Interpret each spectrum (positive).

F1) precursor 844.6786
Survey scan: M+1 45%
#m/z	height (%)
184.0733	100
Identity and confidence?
Likely formula C48H94NO8P ([M+H]+, ion C48H95NO8P+). Class: Glycerophospholipids. Estimated probability 1.00. Retention 1075 s. Collision energy 30.
Peak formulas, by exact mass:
- 184.0733 = C5H15NO4P+

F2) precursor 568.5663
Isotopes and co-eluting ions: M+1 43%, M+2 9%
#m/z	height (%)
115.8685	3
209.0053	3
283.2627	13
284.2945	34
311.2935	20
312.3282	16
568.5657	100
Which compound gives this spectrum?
The ion is C36H74NO3+. Estimated probability 0.99. Retention 1087 s. Collision energy 30.
Peak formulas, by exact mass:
- 568.5657 = C36H74NO3+ (precursor)
- 311.2935 = C20H39O2+
- 284.2945 = C18H38NO+
- 283.2627 = C18H35O2+

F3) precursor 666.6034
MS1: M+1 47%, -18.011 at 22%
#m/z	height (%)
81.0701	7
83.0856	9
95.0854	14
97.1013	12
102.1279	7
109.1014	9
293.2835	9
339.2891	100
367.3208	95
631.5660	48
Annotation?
diacylglycerol; DG 18:1_20:1; C41H76O5; [M+NH4]+. Retention 1085 s. Collision energy 30.
Peak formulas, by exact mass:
- 631.5660 = C41H75O4+ (loss of H2O + NH3)
- 367.3208 = C23H43O3+
- 339.2891 = C21H39O3+
- 293.2835 = C20H37O+
- 109.1014 = C8H13+
- 102.1279 = C6H16N+
- 97.1013 = C7H13+
- 95.0854 = C7H11+
- 83.0856 = C6H11+
- 81.0701 = C6H9+

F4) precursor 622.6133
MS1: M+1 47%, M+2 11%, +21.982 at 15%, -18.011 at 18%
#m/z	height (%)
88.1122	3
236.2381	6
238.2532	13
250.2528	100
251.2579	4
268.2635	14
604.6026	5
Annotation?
Likely formula C40H79NO3 ([M+H]+, ion C40H80NO3+). Class: Sphingolipids. Estimated probability 0.99. Retention 1085 s. Collision energy 30.
Peak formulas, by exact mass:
- 604.6026 = C40H78NO2+ (loss of H2O)
- 268.2635 = C17H34NO+
- 250.2528 = C17H32N+
- 238.2532 = C16H32N+

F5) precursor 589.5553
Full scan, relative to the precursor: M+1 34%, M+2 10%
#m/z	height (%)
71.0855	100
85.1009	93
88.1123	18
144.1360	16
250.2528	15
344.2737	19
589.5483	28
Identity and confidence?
The ion is C39H73O3+. This ion alone may not settle the call. Estimated probability 0.92. Retention 1104 s. Collision energy 30.
Peak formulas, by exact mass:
- 589.5483 = C39H73O3+ (precursor)
- 85.1009 = C6H13+
- 71.0855 = C5H11+

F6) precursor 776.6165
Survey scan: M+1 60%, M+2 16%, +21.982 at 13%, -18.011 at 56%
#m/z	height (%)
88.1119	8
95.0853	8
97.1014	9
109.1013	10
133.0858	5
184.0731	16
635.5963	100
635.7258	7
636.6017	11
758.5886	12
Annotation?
The ion is C43H87NO8P+. Class: Glycerophospholipids. Estimated probability 0.98. Retention 1082 s. Collision energy 30.
Peak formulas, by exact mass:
- 635.5963 = C41H79O4+ (loss of C2H8NO4P)
- 184.0731 = C5H15NO4P+
- 109.1013 = C8H13+
- 97.1014 = C7H13+
- 95.0853 = C7H11+
- 88.1119 = C5H14N+

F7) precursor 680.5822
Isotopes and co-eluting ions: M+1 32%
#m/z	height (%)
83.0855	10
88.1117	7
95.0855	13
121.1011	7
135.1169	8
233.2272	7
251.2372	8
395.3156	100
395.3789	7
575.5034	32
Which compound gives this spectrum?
Best ion formula, uncertain: C41H78NO6+. Retention 1091 s. Collision energy 30.
Peak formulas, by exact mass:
- 575.5034 = C37H67O4+ (loss of C4H11NO2)
- 395.3156 = C24H43O4+
- 251.2372 = C17H31O+
- 135.1169 = C10H15+
- 121.1011 = C9H13+
- 95.0855 = C7H11+
- 83.0855 = C6H11+

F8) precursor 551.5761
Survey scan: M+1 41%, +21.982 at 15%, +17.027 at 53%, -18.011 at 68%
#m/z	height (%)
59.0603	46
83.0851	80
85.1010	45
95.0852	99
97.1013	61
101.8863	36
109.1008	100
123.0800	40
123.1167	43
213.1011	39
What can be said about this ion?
Best ion formula, uncertain: C37H75O2+. This ion alone may not settle the call. Estimated probability 0.88. Retention 1090 s. Collision energy 30.
Peak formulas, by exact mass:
- 123.1167 = C9H15+
- 109.1008 = C8H13+
- 97.1013 = C7H13+
- 95.0852 = C7H11+
- 85.1010 = C6H13+
- 83.0851 = C6H11+

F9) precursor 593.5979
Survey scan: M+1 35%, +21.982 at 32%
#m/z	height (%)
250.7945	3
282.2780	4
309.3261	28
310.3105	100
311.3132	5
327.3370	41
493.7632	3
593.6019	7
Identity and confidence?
The ion is C38H77N2O2+. Class: Fatty Acyls. Estimated probability 1.00. Retention 1080 s. Collision energy 30.
Peak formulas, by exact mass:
- 593.6019 = C38H77N2O2+ (precursor)
- 327.3370 = C20H43N2O+
- 310.3105 = C20H40NO+
- 309.3261 = C20H41N2+

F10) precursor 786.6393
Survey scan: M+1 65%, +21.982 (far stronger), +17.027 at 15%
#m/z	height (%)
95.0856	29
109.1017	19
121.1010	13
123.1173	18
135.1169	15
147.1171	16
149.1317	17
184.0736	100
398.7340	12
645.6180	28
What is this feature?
Level 4: C45H89NO7P+. Retention 1084 s. Collision energy 30.
Peak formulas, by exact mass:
- 645.6180 = C43H81O3+ (loss of C2H8NO4P)
- 184.0736 = C5H15NO4P+
- 149.1317 = C11H17+
- 147.1171 = C11H15+
- 135.1169 = C10H15+
- 123.1173 = C9H15+
- 121.1010 = C9H13+
- 109.1017 = C8H13+
- 95.0856 = C7H11+

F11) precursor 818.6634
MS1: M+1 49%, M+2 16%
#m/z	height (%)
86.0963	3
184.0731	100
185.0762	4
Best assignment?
phosphatidylcholine; PC 38:0; C46H92NO8P; [M+H]+. Only the total of carbons and double bonds is known. Retention 1083 s. Collision energy 30.
Peak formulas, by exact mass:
- 184.0731 = C5H15NO4P+

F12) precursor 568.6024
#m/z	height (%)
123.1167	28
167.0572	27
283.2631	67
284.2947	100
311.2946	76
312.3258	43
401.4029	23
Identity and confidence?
The ion is C37H78NO2+. Estimated probability 0.91. Retention 1091 s. Collision energy 30.
Peak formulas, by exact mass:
- 312.3258 = C20H42NO+
- 311.2946 = C20H39O2+
- 284.2947 = C18H38NO+
- 283.2631 = C18H35O2+
- 123.1167 = C9H15+

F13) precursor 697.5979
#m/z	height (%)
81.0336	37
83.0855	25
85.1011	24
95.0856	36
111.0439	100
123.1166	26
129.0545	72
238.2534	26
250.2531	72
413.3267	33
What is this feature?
Likely formula C42H80O7 ([M+H]+, ion C42H81O7+). Estimated probability 0.97. Retention 1102 s. Collision energy 30.
Structure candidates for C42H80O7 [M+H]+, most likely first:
- CCCCCCCCCCCCCCCCCC(=O)OC(CO)C1OCC(O)C1OC(=O)CCCCCCCCCCCCCCCCC: 11%
- CC(C)CCCCCCCCCCCCCCC(=O)OCC(OC(=O)CCCCCCCCCCCCCCC(C)C)C1OCC(O)C1O: 10%
- CCCCCCCCCCCCCCCCCC(=O)OCC(OC(=O)CCCCCCCCCCCCCCCCC)C1OCC(O)C1O: 9%
- CCCCCCCCCCCCCCCCCC(=O)OCC1OCC(O)C(OC(=O)CCCCCCCCCCCCCCCCC)C1O: 5%
- not listed: 65%
Peak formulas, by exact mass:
- 129.0545 = C6H9O3+
- 123.1166 = C9H15+
- 111.0439 = C6H7O2+
- 95.0856 = C7H11+
- 85.1011 = C6H13+
- 83.0855 = C6H11+
- 81.0336 = C5H5O+

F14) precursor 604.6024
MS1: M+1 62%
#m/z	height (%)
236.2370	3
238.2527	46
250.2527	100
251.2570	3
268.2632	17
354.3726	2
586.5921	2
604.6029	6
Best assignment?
The ion is C40H78NO2+. Estimated probability 1.00. Retention 1097 s. Collision energy 30.
Peak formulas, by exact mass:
- 604.6029 = C40H78NO2+ (precursor)
- 268.2632 = C17H34NO+
- 250.2527 = C17H32N+
- 238.2527 = C16H32N+

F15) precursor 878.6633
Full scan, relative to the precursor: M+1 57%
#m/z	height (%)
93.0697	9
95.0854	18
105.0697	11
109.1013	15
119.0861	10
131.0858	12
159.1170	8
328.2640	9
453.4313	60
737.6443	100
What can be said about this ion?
PE 46:5, C51H92NO8P, [M+H]+; phosphatidylethanolamine by its class-specific fragments. Retention 1113 s. Collision energy 30.
Peak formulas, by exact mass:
- 737.6443 = C49H85O4+ (loss of C2H8NO4P)
- 453.4313 = C32H55N+•
- 159.1170 = C12H15+
- 131.0858 = C10H11+
- 119.0861 = C9H11+
- 109.1013 = C8H13+
- 105.0697 = C8H9+
- 95.0854 = C7H11+
- 93.0697 = C7H9+

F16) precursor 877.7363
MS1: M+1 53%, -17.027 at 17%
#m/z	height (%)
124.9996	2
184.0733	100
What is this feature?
The ion is C49H102N2O8P+. Estimated probability 0.97. Retention 1086 s. Collision energy 30.
Peak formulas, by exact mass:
- 184.0733 = C5H15NO4P+

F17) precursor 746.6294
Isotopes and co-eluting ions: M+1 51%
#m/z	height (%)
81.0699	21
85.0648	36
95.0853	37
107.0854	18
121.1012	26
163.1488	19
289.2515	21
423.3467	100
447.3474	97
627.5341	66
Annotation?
Best ion formula, uncertain: C46H84NO6+. Retention 1113 s. Collision energy 30.
Peak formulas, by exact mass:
- 627.5341 = C41H71O4+ (loss of C5H13NO2)
- 447.3474 = C28H47O4+
- 423.3467 = C26H47O4+
- 289.2515 = C20H33O+
- 163.1488 = C12H19+
- 121.1012 = C9H13+
- 107.0854 = C8H11+
- 95.0853 = C7H11+
- 85.0648 = C5H9O+
- 81.0699 = C6H9+

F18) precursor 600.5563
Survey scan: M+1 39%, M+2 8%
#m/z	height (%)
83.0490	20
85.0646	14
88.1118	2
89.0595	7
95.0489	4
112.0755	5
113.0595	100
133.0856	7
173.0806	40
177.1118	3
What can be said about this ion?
Best ion formula, uncertain: C36H74NO5+. Estimated probability 0.80. Retention 1092 s. Collision energy 30.
Peak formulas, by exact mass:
- 173.0806 = C8H13O4+
- 113.0595 = C6H9O2+
- 85.0646 = C5H9O+
- 83.0490 = C5H7O+

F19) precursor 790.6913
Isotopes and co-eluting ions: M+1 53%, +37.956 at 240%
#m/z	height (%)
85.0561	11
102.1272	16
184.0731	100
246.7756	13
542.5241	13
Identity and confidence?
Unassigned. Retention 1088 s. Collision energy 30.

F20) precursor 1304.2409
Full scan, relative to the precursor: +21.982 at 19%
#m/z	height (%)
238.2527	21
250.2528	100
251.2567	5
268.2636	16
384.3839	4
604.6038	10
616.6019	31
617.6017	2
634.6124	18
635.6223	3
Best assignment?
The ion is C82H163N2O8+. Estimated probability 0.95. Retention 1096 s. Collision energy 30.
Peak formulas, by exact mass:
- 384.3839 = C24H50NO2+
- 268.2636 = C17H34NO+
- 250.2528 = C17H32N+
- 238.2527 = C16H32N+

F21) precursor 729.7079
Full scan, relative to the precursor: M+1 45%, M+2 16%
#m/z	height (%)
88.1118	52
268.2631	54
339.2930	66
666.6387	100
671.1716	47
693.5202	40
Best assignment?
No annotation. Retention 1103 s. Collision energy 30.

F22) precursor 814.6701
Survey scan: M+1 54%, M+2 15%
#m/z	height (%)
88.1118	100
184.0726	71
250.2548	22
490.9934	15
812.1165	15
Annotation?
The ion is best explained as C47H93NO7P+. Retention 1090 s. Collision energy 30.
Peak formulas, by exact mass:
- 184.0726 = C5H15NO4P+
- 88.1118 = C5H14N+

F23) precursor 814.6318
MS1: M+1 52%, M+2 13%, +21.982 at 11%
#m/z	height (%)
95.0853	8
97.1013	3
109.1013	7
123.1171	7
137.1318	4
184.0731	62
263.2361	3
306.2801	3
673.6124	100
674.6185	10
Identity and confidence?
The ion is C46H89NO8P+. Class: Glycerophospholipids. Estimated probability 0.97. Retention 1078 s. Collision energy 30.
Peak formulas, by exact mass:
- 673.6124 = C44H81O4+ (loss of C2H8NO4P)
- 184.0731 = C5H15NO4P+
- 123.1171 = C9H15+
- 109.1013 = C8H13+
- 95.0853 = C7H11+

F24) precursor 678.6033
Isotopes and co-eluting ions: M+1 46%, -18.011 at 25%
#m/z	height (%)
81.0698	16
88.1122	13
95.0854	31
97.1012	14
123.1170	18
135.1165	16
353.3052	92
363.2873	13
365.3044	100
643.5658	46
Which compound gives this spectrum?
The ion is C42H80NO5+. Class: Glycerolipids. Estimated probability 1.00. Retention 1078 s. Collision energy 30.
Peak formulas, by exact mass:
- 643.5658 = C42H75O4+ (loss of H2O + NH3)
- 365.3044 = C23H41O3+
- 353.3052 = C22H41O3+
- 135.1165 = C10H15+
- 123.1170 = C9H15+
- 97.1012 = C7H13+
- 95.0854 = C7H11+
- 81.0698 = C6H9+

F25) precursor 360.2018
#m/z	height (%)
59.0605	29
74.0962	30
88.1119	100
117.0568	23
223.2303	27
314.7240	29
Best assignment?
The ion is C17H30NO7+. This ion alone may not settle the call. Estimated probability 0.93. Retention 1082 s. Collision energy 30.
Peak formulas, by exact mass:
- 117.0568 = C8H7N+•
- 88.1119 = C5H14N+
- 74.0962 = C4H12N+

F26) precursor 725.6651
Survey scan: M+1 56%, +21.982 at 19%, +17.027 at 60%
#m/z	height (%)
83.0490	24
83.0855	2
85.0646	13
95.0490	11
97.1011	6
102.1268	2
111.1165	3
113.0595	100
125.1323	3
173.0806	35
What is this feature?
Level 4: C45H88O6 | [M+H]+. Retention 1099 s. Collision energy 30.
Peak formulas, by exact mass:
- 173.0806 = C8H13O4+
- 113.0595 = C6H9O2+
- 97.1011 = C7H13+
- 95.0490 = C6H7O+
- 85.0646 = C5H9O+
- 83.0490 = C5H7O+

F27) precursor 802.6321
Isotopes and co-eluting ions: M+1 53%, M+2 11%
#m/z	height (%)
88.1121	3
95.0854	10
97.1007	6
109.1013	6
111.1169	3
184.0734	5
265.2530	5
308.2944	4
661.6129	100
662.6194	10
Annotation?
The ion is C45H89NO8P+. Class: Glycerophospholipids. Estimated probability 1.00. Retention 1088 s. Collision energy 30.
Peak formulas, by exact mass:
- 662.6194 = C39H85NO4P+ (loss of C6H4O4)
- 661.6129 = C43H81O4+ (loss of C2H8NO4P)
- 265.2530 = C18H33O+
- 184.0734 = C5H15NO4P+
- 109.1013 = C8H13+
- 97.1007 = C7H13+
- 95.0854 = C7H11+

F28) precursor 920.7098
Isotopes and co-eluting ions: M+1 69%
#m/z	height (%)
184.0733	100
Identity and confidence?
Likely formula C54H98NO8P ([M+H]+, ion C54H99NO8P+). Estimated probability 0.99. Retention 1103 s. Collision energy 30.
Peak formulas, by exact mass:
- 184.0733 = C5H15NO4P+

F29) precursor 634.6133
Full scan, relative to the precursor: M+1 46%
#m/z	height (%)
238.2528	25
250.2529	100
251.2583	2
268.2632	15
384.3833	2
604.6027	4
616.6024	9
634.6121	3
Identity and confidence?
The ion is C41H80NO3+. Estimated probability 1.00. Retention 1098 s. Collision energy 30.
Peak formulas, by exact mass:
- 634.6121 = C41H80NO3+ (precursor)
- 616.6024 = C41H78NO2+ (loss of H2O)
- 268.2632 = C17H34NO+
- 250.2529 = C17H32N+
- 238.2528 = C16H32N+

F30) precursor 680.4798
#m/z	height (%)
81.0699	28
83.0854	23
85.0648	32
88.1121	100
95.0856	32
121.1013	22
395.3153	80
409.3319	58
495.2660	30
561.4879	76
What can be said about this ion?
The ion is C42H67NO4P+. This ion alone may not settle the call. Estimated probability 0.94. Retention 1079 s. Collision energy 30.
Peak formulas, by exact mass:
- 495.2660 = C30H40O4P+ (loss of C12H27N)
- 121.1013 = C9H13+
- 95.0856 = C7H11+
- 85.0648 = C5H9O+
- 83.0854 = C6H11+
- 81.0699 = C6H9+

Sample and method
Source: Caenorhabditis elegans
Acquired on: Thermo Orbitrap ID-X Tribrid
Medium: NGM plates with OP50, 51 mM NaCl
Method: positive mode lipidomics, C18
Material: whole worms (day 1 adults)
Genotype: wild type
Time: day 1 adult
Sample: sample source: C.Elegans tissue
Project: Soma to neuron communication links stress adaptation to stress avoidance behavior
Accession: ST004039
